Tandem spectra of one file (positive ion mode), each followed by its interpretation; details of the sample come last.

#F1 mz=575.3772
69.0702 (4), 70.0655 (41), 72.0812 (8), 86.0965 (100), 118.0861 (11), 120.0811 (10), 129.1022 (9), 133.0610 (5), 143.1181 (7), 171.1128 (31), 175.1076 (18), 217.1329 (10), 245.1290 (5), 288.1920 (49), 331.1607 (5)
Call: The ion is C26H51N6O8+. Observed at 1.8 min.
Candidates for C13H25N3O4 [2M+H]+, with the chance of each: Leu-Gly-Val, CC(C)CC(N)C(=O)NCC(=O)NC(C(=O)O)C(C)C (0.06) | Ile-Gly-Val, CCC(C)C(N)C(=O)NCC(=O)NC(C(=O)O)C(C)C (0.05) | other (0.89)
Fragment ions: 69.0702 C5H9+ | 70.0655 C4H8N+ | 72.0812 C4H10N+ | 86.0965 C5H12N+ | 118.0861 C5H12NO2+ | 120.0811 C8H10N+ | 129.1022 C6H13N2O+ | 133.0610 C4H9N2O3+ | 143.1181 C7H15N2O+ | 171.1128 C8H15N2O2+ | 175.1076 C7H15N2O3+ | 217.1329 C13H17N2O+ | 245.1290 C14H17N2O2+ | 288.1920 C13H26N3O4+ | 331.1607 C13H23N4O6+

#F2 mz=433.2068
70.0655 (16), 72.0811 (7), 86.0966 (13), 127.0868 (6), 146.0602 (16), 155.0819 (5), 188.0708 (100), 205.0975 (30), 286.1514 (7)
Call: Ion C21H29N4O6+, likely [M+H]+ of C21H28N4O6; structure open. Observed at 1.5 min.
Fragment ions: 70.0655 C4H8N+ | 72.0811 C4H10N+ | 86.0966 C5H12N+ | 127.0868 C6H11N2O+ | 146.0602 C9H8NO+ | 155.0819 C7H11N2O2+ | 188.0708 C11H10NO2+ | 205.0975 C11H13N2O2+

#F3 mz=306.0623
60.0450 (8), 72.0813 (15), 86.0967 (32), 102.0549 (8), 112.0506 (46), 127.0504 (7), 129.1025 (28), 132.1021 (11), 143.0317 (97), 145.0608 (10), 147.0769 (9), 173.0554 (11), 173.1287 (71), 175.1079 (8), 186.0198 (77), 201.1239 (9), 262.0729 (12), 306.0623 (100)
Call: Ion C9H17NNaO7S+, likely [M+Na]+ of C9H17NO7S; structure open. Observed at 0.7 min.
Candidates for C9H17NO7S [M+Na]+, with the chance of each: O=C(O)C1CSC(C(O)C(O)C(O)C(O)CO)N1 (0.15) | O=CC(NC(CS)C(=O)O)C(O)C(O)C(O)CO (0.10) | other (0.75)
Fragment ions: 60.0450 C2H6NO+ | 72.0813 C4H10N+ | 86.0967 C5H12N+ | 102.0549 C4H8NO2+ | 132.1021 C6H14NO2+ | 143.0317 C4H8NaO4+ | 186.0198 C5H9NNaO3S+ | 262.0729 C8H17NNaO5S+ | 306.0623 C9H17NNaO7S+ (precursor)

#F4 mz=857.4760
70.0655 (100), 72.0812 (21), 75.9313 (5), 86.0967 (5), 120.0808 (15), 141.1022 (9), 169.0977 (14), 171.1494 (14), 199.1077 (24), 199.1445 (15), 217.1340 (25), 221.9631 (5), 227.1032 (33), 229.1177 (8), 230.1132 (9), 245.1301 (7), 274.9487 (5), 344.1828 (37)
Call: The ion is C42H65N8O11+. Observed at 5.7 min.
Fragment ions: 70.0655 C4H8N+ | 72.0812 C4H10N+ | 86.0967 C5H12N+ | 120.0808 C8H10N+ | 141.1022 C7H13N2O+ | 169.0977 C8H13N2O2+ | 171.1494 C9H19N2O+ | 199.1077 C9H15N2O3+ | 199.1445 C10H19N2O2+ | 217.1340 C13H17N2O+ | 221.9631 C3N3O9+ | 227.1032 C10H15N2O4+ | 229.1177 C10H17N2O4+ | 230.1132 C9H16N3O4+

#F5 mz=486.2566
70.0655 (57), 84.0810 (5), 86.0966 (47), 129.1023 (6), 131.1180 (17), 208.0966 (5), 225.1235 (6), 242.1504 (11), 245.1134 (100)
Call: The ion is C21H36N5O8+. Observed at 1.1 min.
Fragment ions: 70.0655 C4H8N+ | 84.0810 C5H10N+ | 86.0966 C5H12N+ | 129.1023 C6H13N2O+ | 131.1180 C6H15N2O+ | 208.0966 C11H14NO3+ | 225.1235 C11H17N2O3+ | 242.1504 C11H20N3O3+ | 245.1134 C10H17N2O5+

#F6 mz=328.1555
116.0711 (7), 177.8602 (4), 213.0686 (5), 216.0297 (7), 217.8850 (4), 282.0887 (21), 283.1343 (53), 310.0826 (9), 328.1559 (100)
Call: Ion C14H27NNaO4S+, likely [M+Na]+ of C14H27NO4S; structure open. Another ion of the same compound would help confirm this. Observed at 7.7 min.
Fragment ions: 116.0711 C5H10NO2+ | 216.0297 C6H11NNaO4S+ | 283.1343 C13H24NaO3S+ | 328.1559 C14H27NNaO4S+ (precursor)

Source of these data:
Mass spectrometer: Q Exactive
Preparation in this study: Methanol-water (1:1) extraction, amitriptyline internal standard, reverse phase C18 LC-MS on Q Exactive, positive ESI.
Sample: setting: anaerobic; method: C18 reverse phase, positive ESI, Q Exactive; run type: medium control; extract: methanol-water (1:1); treatment: none (BHI only); medium: diluted BHI; time: 6 h
Data set: Bacteroides thetaiotaomicron
